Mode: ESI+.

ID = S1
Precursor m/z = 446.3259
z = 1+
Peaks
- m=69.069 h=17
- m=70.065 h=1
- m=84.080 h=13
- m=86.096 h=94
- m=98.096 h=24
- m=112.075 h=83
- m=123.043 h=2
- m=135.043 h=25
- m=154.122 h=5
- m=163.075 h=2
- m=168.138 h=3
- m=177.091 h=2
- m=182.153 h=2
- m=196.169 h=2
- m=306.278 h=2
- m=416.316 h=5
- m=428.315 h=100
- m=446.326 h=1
Main product ions: 428.315 C27H42NO3+, 135.043 C8H7O2+, 112.075 C6H10NO+, 86.096 C5H12N+. Composition C27H44NO4+; not identified further. It comes off at 897 s.

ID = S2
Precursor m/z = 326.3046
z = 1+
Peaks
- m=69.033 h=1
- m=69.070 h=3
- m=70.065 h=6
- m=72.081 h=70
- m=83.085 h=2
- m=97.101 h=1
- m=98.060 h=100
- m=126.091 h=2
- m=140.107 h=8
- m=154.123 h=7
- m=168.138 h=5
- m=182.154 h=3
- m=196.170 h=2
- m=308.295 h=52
Fragments: 98.060 C5H8NO+, 72.081 C4H10N+. Likely formula C20H39NO2 ([M+H]+, ion C20H40NO2+). It comes off at 898 s.
Possible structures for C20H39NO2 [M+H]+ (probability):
  16-hydroxy-1-pyrrolidin-1-ylhexadecan-1-one, O=C(CCCCCCCCCCCCCCCO)N1CCCC1: 48%
  other: 52%

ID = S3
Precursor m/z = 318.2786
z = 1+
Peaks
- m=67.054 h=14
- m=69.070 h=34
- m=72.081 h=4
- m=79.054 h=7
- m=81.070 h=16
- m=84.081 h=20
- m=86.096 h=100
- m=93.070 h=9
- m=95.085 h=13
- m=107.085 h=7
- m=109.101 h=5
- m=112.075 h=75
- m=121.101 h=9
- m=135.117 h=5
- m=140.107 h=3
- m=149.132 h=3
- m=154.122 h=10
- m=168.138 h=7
Assigned ions: 112.075 C6H10NO+, 86.096 C5H12N+, 69.070 C5H9+. Composition C21H36NO+; not identified further. Class: Piperidines. It comes off at 898 s.

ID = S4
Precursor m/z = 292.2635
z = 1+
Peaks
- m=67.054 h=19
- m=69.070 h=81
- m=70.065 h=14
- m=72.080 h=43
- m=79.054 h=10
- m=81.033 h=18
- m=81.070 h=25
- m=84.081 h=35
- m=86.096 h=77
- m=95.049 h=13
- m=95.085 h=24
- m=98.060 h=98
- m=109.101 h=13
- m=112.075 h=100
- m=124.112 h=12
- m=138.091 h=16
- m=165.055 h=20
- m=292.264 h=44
Composition C19H34NO+; not identified further. It comes off at 903 s.

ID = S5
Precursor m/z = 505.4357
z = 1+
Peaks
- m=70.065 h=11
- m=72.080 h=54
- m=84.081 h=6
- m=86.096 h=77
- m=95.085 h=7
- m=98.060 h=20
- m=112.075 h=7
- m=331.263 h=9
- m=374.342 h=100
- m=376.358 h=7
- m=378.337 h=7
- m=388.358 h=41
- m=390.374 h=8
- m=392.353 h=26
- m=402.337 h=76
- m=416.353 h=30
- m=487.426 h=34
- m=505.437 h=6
Main product ions: 402.337 C26H44NO2+, 374.342 C25H44NO+, 86.096 C5H12N+, 72.080 C4H10N+. Ion formula probably C31H57N2O3+. It comes off at 904 s.

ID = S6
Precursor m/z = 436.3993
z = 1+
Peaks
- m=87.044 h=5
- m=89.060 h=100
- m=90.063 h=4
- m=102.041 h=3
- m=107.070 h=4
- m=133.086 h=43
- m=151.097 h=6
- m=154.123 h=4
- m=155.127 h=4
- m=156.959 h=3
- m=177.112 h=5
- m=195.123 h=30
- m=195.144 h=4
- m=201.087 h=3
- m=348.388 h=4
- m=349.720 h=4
Fragments: 195.123 C8H19O5+, 151.097 C6H15O4+, 87.044 C4H7O2+. Likely formula C24H50O5 ([M+NH4]+, ion C24H54NO5+). Class: Organooxygen compounds. It comes off at 904 s.
Possible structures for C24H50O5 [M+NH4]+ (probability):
  2-[2-[2-(2-hexadecoxyethoxy)ethoxy]ethoxy]ethanol, CCCCCCCCCCCCCCCCOCCOCCOCCOCCO: 51%
  other: 49%

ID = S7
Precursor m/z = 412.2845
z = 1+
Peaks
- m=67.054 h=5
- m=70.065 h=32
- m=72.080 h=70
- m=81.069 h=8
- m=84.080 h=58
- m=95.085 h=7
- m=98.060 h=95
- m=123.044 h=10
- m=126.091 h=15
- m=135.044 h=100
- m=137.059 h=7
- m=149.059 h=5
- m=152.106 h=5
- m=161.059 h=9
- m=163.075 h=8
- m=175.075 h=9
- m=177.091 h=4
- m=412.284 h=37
Fragment formulas: 135.044 C8H7O2+, 98.060 C5H8NO+, 72.080 C4H10N+. Composition C26H38NO3+; not identified further. Class: Benzodioxoles. It comes off at 906 s.

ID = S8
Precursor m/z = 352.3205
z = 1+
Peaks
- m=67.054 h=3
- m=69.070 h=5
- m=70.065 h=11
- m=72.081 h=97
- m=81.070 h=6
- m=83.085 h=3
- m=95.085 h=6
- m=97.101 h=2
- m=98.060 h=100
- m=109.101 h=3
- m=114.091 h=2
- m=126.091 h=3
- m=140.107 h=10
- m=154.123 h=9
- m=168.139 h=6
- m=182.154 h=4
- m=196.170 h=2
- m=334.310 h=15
Peaks explained: 334.310 C22H40NO+, 154.123 C9H16NO+, 140.107 C8H14NO+, 98.060 C5H8NO+, 72.081 C4H10N+, 70.065 C4H8N+. Composition C22H42NO2+; not identified further. It comes off at 910 s.

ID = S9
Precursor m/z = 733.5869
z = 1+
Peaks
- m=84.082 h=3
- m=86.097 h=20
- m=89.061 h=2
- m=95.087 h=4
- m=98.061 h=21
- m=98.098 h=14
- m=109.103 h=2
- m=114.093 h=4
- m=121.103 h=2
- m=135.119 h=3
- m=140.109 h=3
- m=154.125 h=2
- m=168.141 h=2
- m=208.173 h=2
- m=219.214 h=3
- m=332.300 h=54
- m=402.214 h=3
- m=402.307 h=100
Unknown. It comes off at 911 s.

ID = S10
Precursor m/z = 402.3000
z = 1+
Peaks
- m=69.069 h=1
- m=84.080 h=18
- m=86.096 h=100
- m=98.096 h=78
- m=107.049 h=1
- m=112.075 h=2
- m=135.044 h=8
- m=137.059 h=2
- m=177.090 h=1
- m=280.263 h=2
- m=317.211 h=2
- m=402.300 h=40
Peaks explained: 98.096 C6H12N+, 86.096 C5H12N+, 84.080 C5H10N+. Likely formula C25H39NO3 ([M+H]+, ion C25H40NO3+). Class: Benzodioxoles. It comes off at 911 s.
Possible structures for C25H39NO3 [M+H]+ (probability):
  O=C(CCCCCCCCCCCCc1ccc2c(c1)OCO2)N1CCCCC1 (in silico): 15%
  other: 85%

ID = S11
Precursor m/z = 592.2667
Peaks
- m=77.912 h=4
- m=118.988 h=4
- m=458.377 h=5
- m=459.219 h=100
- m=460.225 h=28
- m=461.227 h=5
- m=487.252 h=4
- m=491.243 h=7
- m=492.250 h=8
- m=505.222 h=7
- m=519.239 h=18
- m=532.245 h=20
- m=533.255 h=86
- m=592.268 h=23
Unknown. It comes off at 914 s.

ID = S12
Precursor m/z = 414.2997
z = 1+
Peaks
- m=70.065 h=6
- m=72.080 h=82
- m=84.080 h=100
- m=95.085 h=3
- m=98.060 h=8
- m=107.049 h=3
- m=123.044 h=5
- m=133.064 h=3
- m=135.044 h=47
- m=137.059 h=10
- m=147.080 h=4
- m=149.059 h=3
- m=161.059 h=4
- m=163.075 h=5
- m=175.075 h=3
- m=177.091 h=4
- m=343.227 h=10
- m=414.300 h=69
Main product ions: 135.044 C8H7O2+, 84.080 C5H10N+, 72.080 C4H10N+. Composition C26H40NO3+; not identified further. Class: Benzodioxoles. It comes off at 915 s.

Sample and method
Source: Piper
Mass spectrometer: Orbitrap ID-X
Study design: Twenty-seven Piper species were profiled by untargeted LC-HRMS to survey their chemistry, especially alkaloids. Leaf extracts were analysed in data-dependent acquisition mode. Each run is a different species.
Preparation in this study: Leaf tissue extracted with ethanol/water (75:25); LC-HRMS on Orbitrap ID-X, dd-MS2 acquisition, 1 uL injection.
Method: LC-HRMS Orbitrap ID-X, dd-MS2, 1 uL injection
Extract: ethanol/water 75:25
Material: leaf
Project: Piper Plants LC-HRMS Screening
